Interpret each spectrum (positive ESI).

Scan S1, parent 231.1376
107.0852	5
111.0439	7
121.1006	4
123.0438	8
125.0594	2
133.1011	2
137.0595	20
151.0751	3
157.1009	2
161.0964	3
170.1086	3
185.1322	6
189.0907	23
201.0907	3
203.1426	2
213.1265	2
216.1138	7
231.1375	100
Composition C15H19O2+; not identified further. Retention time: 1041 s.
Peak formulas, by exact mass: 107.0852 = C8H11+ (loss of C7H8O2) | 111.0439 = C6H7O2+ (loss of C9H12) | 121.1006 = C9H13+ (loss of C6H6O2) | 123.0438 = C7H7O2+ (loss of C8H12) | 125.0594 = C7H9O2+ (loss of C8H10) | 133.1011 = C10H13+ (loss of C5H6O2) | 137.0595 = C8H9O2+ (loss of C7H10) | 151.0751 = C9H11O2+ (loss of C6H8) | 157.1009 = C12H13+ (loss of C3H6O2) | 161.0964 = C11H13O+ (loss of C4H6O) | 170.1086 = C13H14+• | 185.1322 = C14H17+ (loss of CH2O2) | 189.0907 = C12H13O2+ (loss of C3H6) | 201.0907 = C13H13O2+ (loss of C2H6) | 203.1426 = C14H19O+ (loss of CO) | 213.1265 = C15H17O+ (loss of H2O) | 216.1138 = C14H16O2+• | 231.1375 = C15H19O2+ precursor

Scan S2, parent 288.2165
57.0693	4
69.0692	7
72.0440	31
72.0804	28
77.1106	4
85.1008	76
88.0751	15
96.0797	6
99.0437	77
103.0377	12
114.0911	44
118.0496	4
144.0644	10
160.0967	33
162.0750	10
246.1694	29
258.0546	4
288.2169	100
Composition C15H30NO4+; not identified further. Retention time: 735 s.
Peak formulas, by exact mass: 57.0693 = C4H9+ | 69.0692 = C5H9+ | 72.0440 = C3H6NO+ | 72.0804 = C4H10N+ | 85.1008 = C6H13+ | 88.0751 = C4H10NO+ | 96.0797 = C6H10N+ (loss of C9H20O4) | 99.0437 = C5H7O2+ (loss of C10H23NO2) | 103.0377 = C4H7O3+ (loss of C11H23NO) | 114.0911 = C6H12NO+ (loss of C9H18O3) | 118.0496 = C4H8NO3+ (loss of C11H22O) | 144.0644 = C6H10NO3+ (loss of C9H20O) | 160.0967 = C7H14NO3+ (loss of C8H16O) | 162.0750 = C6H12NO4+ (loss of C9H18) | 246.1694 = C12H24NO4+ (loss of C3H6) | 288.2169 = C15H30NO4+ precursor

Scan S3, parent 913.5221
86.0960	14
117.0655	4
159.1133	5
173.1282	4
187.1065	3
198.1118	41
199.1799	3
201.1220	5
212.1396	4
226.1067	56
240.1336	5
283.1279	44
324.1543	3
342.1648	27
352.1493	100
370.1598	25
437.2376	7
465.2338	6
Not annotated. Retention time: 778 s.

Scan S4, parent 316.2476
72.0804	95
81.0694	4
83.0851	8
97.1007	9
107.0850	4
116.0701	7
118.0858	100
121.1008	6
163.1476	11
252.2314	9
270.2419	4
Composition C17H34NO4+; not identified further. Class: Carboxylic acids and derivatives. Retention time: 1030 s.
Peak formulas, by exact mass: 72.0804 = C4H10N+ | 83.0851 = C6H11+ | 97.1007 = C7H13+ | 107.0850 = C8H11+ | 116.0701 = C5H10NO2+ | 118.0858 = C5H12NO2+ (loss of C12H22O2) | 121.1008 = C9H13+ (loss of C8H21NO4) | 163.1476 = C12H19+ (loss of C5H15NO4) | 252.2314 = C16H30NO+ (loss of CH2O2 + H2O)

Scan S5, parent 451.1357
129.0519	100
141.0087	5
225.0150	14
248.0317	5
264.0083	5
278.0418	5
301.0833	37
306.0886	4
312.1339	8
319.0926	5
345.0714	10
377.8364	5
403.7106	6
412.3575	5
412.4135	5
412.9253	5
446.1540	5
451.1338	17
Ion C23H24NaO8+, likely [M+Na]+ of C23H24O8; structure open. Retention time: 724 s.
Peak formulas, by exact mass: 129.0519 = C4H10NaO3+ | 225.0150 = C11H6NaO4+ | 301.0833 = C18H14NaO3+ (loss of C5H10O5) | 319.0926 = C18H16NaO4+ (loss of C5H8O4) | 345.0714 = C19H14NaO5+ (loss of C4H10O3) | 451.1338 = C23H24NaO8+ precursor

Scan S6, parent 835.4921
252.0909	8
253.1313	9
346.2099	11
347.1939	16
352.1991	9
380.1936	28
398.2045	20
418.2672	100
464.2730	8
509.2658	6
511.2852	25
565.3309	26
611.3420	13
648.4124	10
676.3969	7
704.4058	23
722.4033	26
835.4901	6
Ion C43H68N6NaO9+, likely [M+Na]+ of C43H68N6O9; structure open. Class: Peptidomimetics. Retention time: 1082 s.
Peak formulas, by exact mass: 346.2099 = C17H29N3NaO3+ | 352.1991 = C19H27N3NaO2+ | 380.1936 = C20H27N3NaO3+ | 398.2045 = C20H29N3NaO4+ | 418.2672 = C21H37N3NaO4+ | 509.2658 = C32H38NaO4+ | 565.3309 = C25H46N6NaO7+ | 704.4058 = C33H57N6NaO9+• | 835.4901 = C43H68N6NaO9+ precursor

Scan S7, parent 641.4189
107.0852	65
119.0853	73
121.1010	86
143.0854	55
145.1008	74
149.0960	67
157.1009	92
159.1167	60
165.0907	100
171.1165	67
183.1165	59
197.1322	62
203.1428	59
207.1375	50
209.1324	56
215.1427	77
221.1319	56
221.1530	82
Composition C42H57O5+; not identified further. Retention time: 1082 s.
Peak formulas, by exact mass: 107.0852 = C8H11+ | 119.0853 = C9H11+ | 121.1010 = C9H13+ | 143.0854 = C11H11+ | 145.1008 = C11H13+ | 149.0960 = C10H13O+ | 157.1009 = C12H13+ | 159.1167 = C12H15+ | 165.0907 = C10H13O2+ | 171.1165 = C13H15+ | 183.1165 = C14H15+ | 197.1322 = C15H17+ | 203.1428 = C14H19O+ | 207.1375 = C13H19O2+ | 209.1324 = C16H17+ | 215.1427 = C15H19O+ | 221.1319 = C17H17+ | 221.1530 = C14H21O2+

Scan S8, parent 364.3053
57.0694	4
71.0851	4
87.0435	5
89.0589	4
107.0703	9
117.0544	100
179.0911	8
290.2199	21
Ion C19H42NO5+, likely [M+NH4]+ of C19H38O5; structure open. Retention time: 1222 s.
Ranked candidates for C19H38O5 [M+NH4]+: methyl 2-[2-(2-dodecoxyethoxy)ethoxy]acetate, CCCCCCCCCCCCOCCOCCOCC(=O)OC 48% | 3-[2-(2-dodecoxyethoxy)ethoxy]propanoic acid, CCCCCCCCCCCCOCCOCCOCCC(=O)O 7% | something else 45%
Peak formulas, by exact mass: 87.0435 = C4H7O2+ | 107.0703 = C4H11O3+ | 117.0544 = C5H9O3+ | 179.0911 = C7H15O5+ (loss of C12H27N)

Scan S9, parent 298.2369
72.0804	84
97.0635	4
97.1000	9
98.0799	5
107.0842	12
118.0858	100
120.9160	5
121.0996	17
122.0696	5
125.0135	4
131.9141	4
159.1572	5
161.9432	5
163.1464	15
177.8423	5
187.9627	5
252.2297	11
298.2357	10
Composition C17H32NO3+; not identified further. This ion alone may not settle the call. Retention time: 1030 s.
Peak formulas, by exact mass: 72.0804 = C4H10N+ | 97.0635 = C6H9O+ | 97.1000 = C7H13+ | 118.0858 = C5H12NO2+ (loss of C12H20O) | 298.2357 = C17H32NO3+ precursor

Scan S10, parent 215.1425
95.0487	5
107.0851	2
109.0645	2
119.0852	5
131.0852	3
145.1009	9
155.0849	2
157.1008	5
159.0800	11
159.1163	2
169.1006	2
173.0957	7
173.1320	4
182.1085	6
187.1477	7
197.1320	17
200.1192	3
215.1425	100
Composition C15H19O+; not identified further. Class: Prenol lipids. Retention time: 796 s.
Peak formulas, by exact mass: 95.0487 = C6H7O+ (loss of C9H12) | 107.0851 = C8H11+ (loss of C7H8O) | 109.0645 = C7H9O+ (loss of C8H10) | 119.0852 = C9H11+ (loss of C6H8O) | 131.0852 = C10H11+ (loss of C5H8O) | 145.1009 = C11H13+ (loss of C4H6O) | 155.0849 = C12H11+ (loss of C3H8O) | 157.1008 = C12H13+ (loss of C3H6O) | 159.0800 = C11H11O+ (loss of C4H8) | 159.1163 = C12H15+ (loss of C3H4O) | 169.1006 = C13H13+ (loss of C2H6O) | 173.0957 = C12H13O+ (loss of C3H6) | 173.1320 = C13H17+ (loss of C2H2O) | 182.1085 = C14H14+• | 187.1477 = C14H19+ (loss of CO) | 197.1320 = C15H17+ (loss of H2O) | 200.1192 = C14H16O+• | 215.1425 = C15H19O+ precursor

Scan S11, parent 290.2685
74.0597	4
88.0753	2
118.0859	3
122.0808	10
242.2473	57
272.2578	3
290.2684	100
Level 3: related to the [M+H]+ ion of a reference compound, CCCCCCCCCCCCCNC(CO)C(=O)O, with +H2 (+2.0157 Da). (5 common, 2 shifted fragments) So [M+H]+ of C16H35NO3. The scaffold is a hypothesis. Retention time: 752 s.
Peak formulas, by exact mass: 74.0597 = C3H8NO+ | 242.2473 = C15H32NO+ (loss of CH4O2) | 272.2578 = C16H34NO2+ (loss of H2O) | 290.2684 = C16H36NO3+ precursor

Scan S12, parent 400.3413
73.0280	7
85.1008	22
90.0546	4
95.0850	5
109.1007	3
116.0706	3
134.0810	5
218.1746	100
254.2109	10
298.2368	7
Composition C23H46NO4+; not identified further. Class: Carboxylic acids and derivatives. Retention time: 1283 s.
Peak formulas, by exact mass: 73.0280 = C3H5O2+ | 85.1008 = C6H13+ | 95.0850 = C7H11+ | 134.0810 = C5H12NO3+ | 218.1746 = C11H24NO3+ (loss of C12H22O) | 254.2109 = C15H28NO2+ (loss of C8H18O2) | 298.2368 = C17H32NO3+ (loss of C6H14O)

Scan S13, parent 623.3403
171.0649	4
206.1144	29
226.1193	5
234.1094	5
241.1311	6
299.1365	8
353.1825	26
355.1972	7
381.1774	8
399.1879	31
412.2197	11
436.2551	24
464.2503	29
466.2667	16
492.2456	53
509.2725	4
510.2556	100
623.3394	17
Ion C32H48N4NaO7+, likely [M+Na]+ of C32H48N4O7; structure open. Retention time: 1080 s.
Peak formulas, by exact mass: 171.0649 = C8H11O4+ | 206.1144 = C10H17NNaO2+ | 226.1193 = C13H17NNaO+ | 234.1094 = C11H17NNaO3+ | 241.1311 = C13H18N2NaO+ | 299.1365 = C15H20N2NaO3+ | 353.1825 = C19H26N2NaO3+ | 381.1774 = C20H26N2NaO4+ | 399.1879 = C20H28N2NaO5+ | 412.2197 = C21H31N3NaO4+ | 436.2551 = C24H35N3NaO3+ (loss of C8H13NO4) | 464.2503 = C25H35N3NaO4+ (loss of C7H13NO3) | 466.2667 = C25H37N3NaO4+ (loss of C7H11NO3) | 492.2456 = C26H35N3NaO5+ (loss of C6H13NO2) | 509.2725 = C26H38N4NaO5+ (loss of C6H10O2) | 510.2556 = C26H37N3NaO6+ (loss of C6H11NO) | 623.3394 = C32H48N4NaO7+ precursor

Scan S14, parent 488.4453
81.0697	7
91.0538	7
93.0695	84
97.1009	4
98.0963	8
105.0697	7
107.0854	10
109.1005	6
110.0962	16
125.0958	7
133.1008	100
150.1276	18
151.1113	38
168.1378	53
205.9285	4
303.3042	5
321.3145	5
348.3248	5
Composition C32H58NO2+; not identified further. Retention time: 1386 s.
Peak formulas, by exact mass: 81.0697 = C6H9+ | 91.0538 = C7H7+ | 93.0695 = C7H9+ | 98.0963 = C6H12N+ | 105.0697 = C8H9+ | 107.0854 = C8H11+ | 109.1005 = C8H13+ | 110.0962 = C7H12N+ | 125.0958 = C8H13O+ | 133.1008 = C10H13+ | 150.1276 = C10H16N+ | 151.1113 = C10H15O+ | 168.1378 = C10H18NO+ | 303.3042 = C22H39+ (loss of C10H19NO2) | 321.3145 = C22H41O+ (loss of C10H17NO) | 348.3248 = C23H42NO+ (loss of C9H16O)

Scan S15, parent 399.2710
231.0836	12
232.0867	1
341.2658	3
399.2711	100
Ion C20H40NaO6+, likely [M+Na]+ of C20H40O6; structure open. Class: Carboxylic acids and derivatives. Retention time: 1149 s.
Ranked candidates for C20H40O6 [M+Na]+: 2-[2-[2-(2-dodecoxyethoxy)ethoxy]ethoxy]acetic acid, CCCCCCCCCCCCOCCOCCOCCOCC(=O)O 12% | something else 88%
Peak formulas, by exact mass: 231.0836 = C8H16NaO6+ (loss of C12H24) | 341.2658 = C18H38NaO4+ (loss of C2H2O2) | 399.2711 = C20H40NaO6+ precursor

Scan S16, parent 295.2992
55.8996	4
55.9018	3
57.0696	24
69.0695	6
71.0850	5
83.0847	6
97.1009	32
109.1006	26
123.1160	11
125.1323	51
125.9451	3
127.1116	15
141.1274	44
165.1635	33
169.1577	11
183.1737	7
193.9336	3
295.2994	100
Composition C20H39O+; not identified further. Retention time: 1332 s.
Peak formulas, by exact mass: 57.0696 = C4H9+ | 69.0695 = C5H9+ | 71.0850 = C5H11+ | 83.0847 = C6H11+ | 97.1009 = C7H13+ (loss of C13H26O) | 109.1006 = C8H13+ (loss of C12H26O) | 123.1160 = C9H15+ (loss of C11H24O) | 125.1323 = C9H17+ (loss of C11H22O) | 127.1116 = C8H15O+ (loss of C12H24) | 141.1274 = C9H17O+ (loss of C11H22) | 165.1635 = C12H21+ (loss of C8H18O) | 169.1577 = C11H21O+ (loss of C9H18) | 183.1737 = C12H23O+ (loss of C8H16) | 295.2994 = C20H39O+ precursor

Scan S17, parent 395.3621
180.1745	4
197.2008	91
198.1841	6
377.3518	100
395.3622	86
Ion formula probably C24H47N2O2+. Retention time: 1063 s.
Peak formulas, by exact mass: 197.2008 = C12H25N2+ (loss of C12H22O2) | 198.1841 = C12H24NO+ (loss of C12H23NO) | 377.3518 = C24H45N2O+ (loss of H2O) | 395.3622 = C24H47N2O2+ precursor

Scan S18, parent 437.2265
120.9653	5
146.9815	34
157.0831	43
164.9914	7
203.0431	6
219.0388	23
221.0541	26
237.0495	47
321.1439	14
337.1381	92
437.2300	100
Level 2: C18H39O8P | [M+Na]+ | CCCCOCCOP(=O)(OCCOCCCC)OCCOCCC(C)O. Retention time: 898 s.
Peak formulas, by exact mass: 146.9815 = C2H5NaO4P+ | 157.0831 = C6H14NaO3+ | 164.9914 = C2H7NaO5P+ | 203.0431 = C6H13NaO4P+ | 219.0388 = C6H13NaO5P+ | 221.0541 = C6H15NaO5P+ | 237.0495 = C6H15NaO6P+ | 321.1439 = C12H27NaO6P+ (loss of C6H12O2) | 337.1381 = C12H27NaO7P+ (loss of C6H12O) | 437.2300 = C18H39NaO8P+ precursor

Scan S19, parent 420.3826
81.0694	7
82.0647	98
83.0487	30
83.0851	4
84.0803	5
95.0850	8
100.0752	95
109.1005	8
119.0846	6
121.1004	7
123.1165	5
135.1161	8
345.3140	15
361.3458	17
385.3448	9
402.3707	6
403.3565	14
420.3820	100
Composition C27H50NO2+; not identified further. Retention time: 1346 s.
Peak formulas, by exact mass: 81.0694 = C6H9+ | 82.0647 = C5H8N+ | 83.0487 = C5H7O+ | 83.0851 = C6H11+ | 84.0803 = C5H10N+ | 95.0850 = C7H11+ | 100.0752 = C5H10NO+ | 109.1005 = C8H13+ | 119.0846 = C9H11+ | 121.1004 = C9H13+ | 123.1165 = C9H15+ | 135.1161 = C10H15+ | 345.3140 = C24H41O+ (loss of C3H9NO) | 361.3458 = C25H45O+ (loss of C2H5NO) | 385.3448 = C27H45O+ (loss of H2O + NH3) | 402.3707 = C27H48NO+ (loss of H2O) | 403.3565 = C27H47O2+ (loss of NH3) | 420.3820 = C27H50NO2+ precursor

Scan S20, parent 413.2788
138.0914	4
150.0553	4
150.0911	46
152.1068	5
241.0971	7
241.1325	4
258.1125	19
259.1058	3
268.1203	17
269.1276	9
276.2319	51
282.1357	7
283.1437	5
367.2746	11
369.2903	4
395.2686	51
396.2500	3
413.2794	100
Ion C25H37N2O3+, likely [M+H]+ of C25H36N2O3; structure open. Retention time: 1230 s.
Peak formulas, by exact mass: 138.0914 = C8H12NO+ | 150.0553 = C8H8NO2+ | 150.0911 = C9H12NO+ | 152.1068 = C9H14NO+ | 241.0971 = C14H13N2O2+ (loss of C11H24O) | 241.1325 = C15H17N2O+ (loss of C10H20O2) | 258.1125 = C15H16NO3+ (loss of C10H21N) | 268.1203 = C16H16N2O2+• | 269.1276 = C16H17N2O2+ (loss of C9H20O) | 276.2319 = C18H30NO+ (loss of C7H7NO2) | 282.1357 = C17H18N2O2+• | 283.1437 = C17H19N2O2+ (loss of C8H18O) | 395.2686 = C25H35N2O2+ (loss of H2O) | 413.2794 = C25H37N2O3+ precursor

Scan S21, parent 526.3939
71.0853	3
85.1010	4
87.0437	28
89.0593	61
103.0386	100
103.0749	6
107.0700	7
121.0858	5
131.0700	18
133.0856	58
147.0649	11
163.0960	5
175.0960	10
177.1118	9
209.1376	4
Ion C26H56NO9+, likely [M+NH4]+ of C26H52O9; structure open. Class: Carboxylic acids and derivatives. Retention time: 1148 s.
Ranked candidates for C26H52O9 [M+NH4]+: CCCCCCCCCCCCOC(=O)COCCOCCOCCOCCOCCOCCO (in silico) 12% | something else 88%
Peak formulas, by exact mass: 87.0437 = C4H7O2+ | 89.0593 = C4H9O2+ | 103.0386 = C4H7O3+ | 103.0749 = C5H11O2+ | 107.0700 = C4H11O3+ | 121.0858 = C5H13O3+ | 131.0700 = C6H11O3+ | 133.0856 = C6H13O3+ | 147.0649 = C6H11O4+ | 163.0960 = C7H15O4+ | 175.0960 = C8H15O4+ | 177.1118 = C8H17O4+ | 209.1376 = C9H21O5+

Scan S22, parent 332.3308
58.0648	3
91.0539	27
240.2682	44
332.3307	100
Composition C23H42N+; not identified further. Class: Benzene and substituted derivatives. Retention time: 1047 s.
Peak formulas, by exact mass: 58.0648 = C3H8N+ | 91.0539 = C7H7+ | 240.2682 = C16H34N+ (loss of C7H8) | 332.3307 = C23H42N+ precursor

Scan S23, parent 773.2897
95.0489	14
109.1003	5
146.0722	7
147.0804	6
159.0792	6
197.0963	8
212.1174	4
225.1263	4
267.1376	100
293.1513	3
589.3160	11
Not annotated. Retention time: 955 s.

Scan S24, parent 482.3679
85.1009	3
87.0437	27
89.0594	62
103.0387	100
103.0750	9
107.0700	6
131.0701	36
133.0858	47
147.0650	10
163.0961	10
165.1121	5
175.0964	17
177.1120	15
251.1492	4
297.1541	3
Ion C24H52NO8+, likely [M+NH4]+ of C24H48O8; structure open. Class: Carboxylic acids and derivatives. Retention time: 1151 s.
Peak formulas, by exact mass: 87.0437 = C4H7O2+ | 89.0594 = C4H9O2+ | 103.0387 = C4H7O3+ | 103.0750 = C5H11O2+ | 107.0700 = C4H11O3+ | 131.0701 = C6H11O3+ | 133.0858 = C6H13O3+ | 147.0650 = C6H11O4+ | 163.0961 = C7H15O4+ | 165.1121 = C7H17O4+ | 175.0964 = C8H15O4+ | 177.1120 = C8H17O4+

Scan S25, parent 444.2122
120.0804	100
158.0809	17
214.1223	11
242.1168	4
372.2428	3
Level 4: C23H29N3O6 | [M+H]+. Retention time: 900 s.
Peak formulas, by exact mass: 120.0804 = C8H10N+ | 158.0809 = C7H12NO3+ | 214.1223 = C14H16NO+

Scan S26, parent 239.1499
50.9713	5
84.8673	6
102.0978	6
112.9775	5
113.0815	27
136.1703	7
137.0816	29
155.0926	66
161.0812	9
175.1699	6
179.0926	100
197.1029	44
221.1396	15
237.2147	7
Composition C11H19N4O2+; not identified further. Class: Organonitrogen compounds. Retention time: 1614 s.
Peak formulas, by exact mass: 113.0815 = C4H9N4+ (loss of C7H10O2) | 137.0816 = C6H9N4+ (loss of C5H10O2) | 155.0926 = C6H11N4O+ (loss of C5H8O) | 161.0812 = C8H9N4+ (loss of C3H10O2) | 179.0926 = C8H11N4O+ (loss of C3H8O) | 197.1029 = C8H13N4O2+ (loss of C3H6)

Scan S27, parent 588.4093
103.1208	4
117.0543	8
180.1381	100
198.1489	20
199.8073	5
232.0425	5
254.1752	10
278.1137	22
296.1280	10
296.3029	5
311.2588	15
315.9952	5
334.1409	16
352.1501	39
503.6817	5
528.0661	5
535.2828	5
Unknown. Retention time: 1179 s.

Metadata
Source given for the study: environmental samples
MS platform: Q Exactive
Preparation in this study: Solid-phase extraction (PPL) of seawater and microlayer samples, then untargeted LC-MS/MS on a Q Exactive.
This injection: setting: seaspray mesocosm; material: sea surface microlayer; extract: solid-phase extraction (PPL)
Dataset: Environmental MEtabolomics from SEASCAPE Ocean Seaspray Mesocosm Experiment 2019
